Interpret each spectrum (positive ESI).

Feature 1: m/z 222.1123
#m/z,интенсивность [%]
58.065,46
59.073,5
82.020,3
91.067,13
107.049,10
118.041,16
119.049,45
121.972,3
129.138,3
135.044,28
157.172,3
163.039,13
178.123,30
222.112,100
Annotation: Ion formula C12H16NO3+; adduct and structure open. Elutes at 6.6 min.
Peak assignments: 58.065: C3H8N+ | 107.049: C7H7O+ | 118.041: C8H6O+• | 119.049: C8H7O+ | 135.044: C8H7O2+ (loss of C4H9NO) | 163.039: C9H7O3+ (loss of C3H9N) | 178.123: C11H16NO+ (loss of CO2) | 222.112: C12H16NO3+ precursor

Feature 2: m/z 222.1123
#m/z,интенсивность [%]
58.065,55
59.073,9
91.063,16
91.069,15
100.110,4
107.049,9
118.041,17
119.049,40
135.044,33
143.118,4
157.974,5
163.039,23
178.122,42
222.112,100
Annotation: Ion formula C12H16NO3+; adduct and structure open. Elutes at 6.7 min.
Peak assignments: 58.065: C3H8N+ | 107.049: C7H7O+ | 118.041: C8H6O+• | 119.049: C8H7O+ | 135.044: C8H7O2+ (loss of C4H9NO) | 163.039: C9H7O3+ (loss of C3H9N) | 178.122: C11H16NO+ (loss of CO2) | 222.112: C12H16NO3+ precursor

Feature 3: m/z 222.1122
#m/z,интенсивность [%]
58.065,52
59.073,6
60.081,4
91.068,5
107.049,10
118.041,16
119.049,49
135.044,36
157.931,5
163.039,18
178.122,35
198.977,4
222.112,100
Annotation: Ion formula C12H16NO3+; adduct and structure open. Elutes at 6.8 min.
Peak assignments: 58.065: C3H8N+ | 60.081: C3H10N+ | 107.049: C7H7O+ | 118.041: C8H6O+• | 119.049: C8H7O+ | 135.044: C8H7O2+ (loss of C4H9NO) | 163.039: C9H7O3+ (loss of C3H9N) | 178.122: C11H16NO+ (loss of CO2) | 222.112: C12H16NO3+ precursor

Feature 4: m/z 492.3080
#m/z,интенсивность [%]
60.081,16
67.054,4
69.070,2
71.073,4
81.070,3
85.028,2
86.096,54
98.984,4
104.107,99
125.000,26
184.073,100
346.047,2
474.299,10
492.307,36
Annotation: lysophosphatidylcholine; LPC 16:2; C24H46NO7P; [M+H]+. Elutes at 6.8 min.
Peak assignments: 60.081: C3H10N+ | 86.096: C5H12N+ | 104.107: C5H14NO+ | 125.000: C2H6O4P+ | 184.073: C5H15NO4P+ | 474.299: C24H45NO6P+ (loss of H2O) | 492.307: C24H47NO7P+ precursor

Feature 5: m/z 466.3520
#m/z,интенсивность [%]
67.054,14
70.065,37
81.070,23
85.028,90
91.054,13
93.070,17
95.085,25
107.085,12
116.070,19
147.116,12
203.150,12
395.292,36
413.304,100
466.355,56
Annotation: [M+H]+ of CAR 20:3;O, C27H47NO5 (rule-based lipid annotation). Elutes at 6.8 min.
Peak assignments: 67.054: C5H7+ | 70.065: C4H8N+ | 81.070: C6H9+ | 85.028: C4H5O2+ | 91.054: C7H7+ | 93.070: C7H9+ | 95.085: C7H11+ | 107.085: C8H11+ | 116.070: C5H10NO2+ | 147.116: C11H15+ | 395.292: C27H39O2+ (loss of H9NO3) | 413.304: C27H41O3+ (loss of 2 H2O + NH3) | 466.355: C27H48NO5+ precursor

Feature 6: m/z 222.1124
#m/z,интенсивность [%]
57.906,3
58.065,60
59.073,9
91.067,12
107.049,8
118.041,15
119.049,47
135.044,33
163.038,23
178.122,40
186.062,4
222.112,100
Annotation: Ion formula C12H16NO3+; adduct and structure open. Elutes at 6.8 min.
Peak assignments: 58.065: C3H8N+ | 107.049: C7H7O+ | 118.041: C8H6O+• | 119.049: C8H7O+ | 135.044: C8H7O2+ (loss of C4H9NO) | 163.038: C9H7O3+ (loss of C3H9N) | 178.122: C11H16NO+ (loss of CO2) | 222.112: C12H16NO3+ precursor

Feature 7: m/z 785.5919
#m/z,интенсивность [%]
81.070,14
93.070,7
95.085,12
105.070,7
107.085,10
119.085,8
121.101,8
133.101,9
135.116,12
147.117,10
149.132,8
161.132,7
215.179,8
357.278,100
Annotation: Ion formula C48H81O8+; adduct and structure open. Likely class: Steroids and steroid derivatives. Elutes at 6.9 min.
Possible structures for C24H40O4 [2M+H]+ (probability): Deoxycholic acid, CC(CCC(=O)O)C1CCC2C3CCC4CC(O)CCC4(C)C3CC(O)C12C 30% | ChenoDeoxyCholic acid, CC(CCC(=O)O)C1CCC2C3C(O)CC4CC(O)CCC4(C)C3CCC12C 4% | something else 66%
Peak assignments: 81.070: C6H9+ | 93.070: C7H9+ | 95.085: C7H11+ | 105.070: C8H9+ | 107.085: C8H11+ | 119.085: C9H11+ | 121.101: C9H13+ | 133.101: C10H13+ | 135.116: C10H15+ | 147.117: C11H15+ | 149.132: C11H17+ | 161.132: C12H17+ | 215.179: C16H23+ | 357.278: C24H37O2+

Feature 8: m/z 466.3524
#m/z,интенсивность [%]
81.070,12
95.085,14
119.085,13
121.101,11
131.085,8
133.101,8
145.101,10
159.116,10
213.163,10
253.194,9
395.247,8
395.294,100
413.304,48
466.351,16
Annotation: Ion formula C27H48NO5+; adduct and structure open. Likely class: Steroids and steroid derivatives. Elutes at 6.9 min.
Peak assignments: 81.070: C6H9+ | 95.085: C7H11+ | 119.085: C9H11+ | 121.101: C9H13+ | 131.085: C10H11+ | 133.101: C10H13+ | 145.101: C11H13+ | 159.116: C12H15+ | 213.163: C16H21+ | 253.194: C19H25+ | 395.294: C27H39O2+ (loss of H9NO3) | 413.304: C27H41O3+ (loss of 2 H2O + NH3) | 466.351: C27H48NO5+ precursor

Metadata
Organism or sample type: Mus musculus
Acquired on: Q Exactive
Study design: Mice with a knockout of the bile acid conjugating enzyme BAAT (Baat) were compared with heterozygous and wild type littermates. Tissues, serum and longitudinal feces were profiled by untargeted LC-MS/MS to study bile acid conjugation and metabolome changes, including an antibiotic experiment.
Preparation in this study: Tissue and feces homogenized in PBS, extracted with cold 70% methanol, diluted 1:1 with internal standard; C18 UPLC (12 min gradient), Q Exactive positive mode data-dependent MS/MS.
Material: liver
Extract: 70% methanol
Genotype: Baat knockout
Study: BAAT knockout mouse metabolome
Tags: Mouse, bile acid, BAAT
Accession: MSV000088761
